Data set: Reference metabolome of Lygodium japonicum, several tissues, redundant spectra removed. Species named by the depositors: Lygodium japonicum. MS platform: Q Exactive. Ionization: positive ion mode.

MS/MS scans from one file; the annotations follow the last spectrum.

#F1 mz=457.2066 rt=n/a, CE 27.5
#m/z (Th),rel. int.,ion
191.143,50,C13H19O+
173.133,7,C13H17+
149.133,10,C11H17+
137.096,62,C9H13O+
135.080,9,C9H11O+
133.101,100,C10H13+
122.073,6,
121.102,10,C9H13+
109.102,7,C8H13+
107.086,17,C8H11+
105.071,10,C8H9+
91.055,6,C7H7+
81.071,6,C6H9+
69.034,10,C4H5O+
#F2 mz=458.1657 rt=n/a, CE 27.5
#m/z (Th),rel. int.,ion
309.097,10,C15H17O7+
296.149,80,C15H22NO5+
278.138,8,
248.128,9,C14H18NO3+
218.118,7,C13H16NO2+
147.044,100,C9H7O2+
127.039,7,C6H7O3+
119.049,14,C8H7O+
97.029,18,C5H5O2+
95.050,10,C6H7O+
87.045,8,C4H7O2+
85.029,27,C4H5O2+
81.034,16,C5H5O+
69.034,22,C4H5O+
#F3 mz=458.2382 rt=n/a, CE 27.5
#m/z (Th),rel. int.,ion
458.245,24,C22H36NO9+ (precursor)
175.148,62,C13H19+
133.101,18,C10H13+
121.101,5,C9H13+
119.086,100,C9H11+
117.070,5,C9H9+
107.086,16,C8H11+
105.070,20,C8H9+
95.086,9,C7H11+
91.055,12,C7H7+
85.029,5,C4H5O2+
81.070,7,C6H9+
69.071,7,C5H9+
55.055,7,C4H7+

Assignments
F1 (457.2066): Ion C22H33O10+, likely [M+H]+ of C22H32O10; structure open. Class: Fatty Acyls.
Chance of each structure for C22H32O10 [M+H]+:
0.21 CC1=CC(=O)CC(C)(C)C1C=CC(C)OC1OC(COC(=O)CC(=O)O)C(O)C(O)C1O (in silico)
0.79 not listed
F2 (458.1657): Ion formula C20H28NO11+; adduct and structure open.
F3 (458.2382): Ion C22H36NO9+, likely [M+NH4]+ of C22H32O9; structure open.
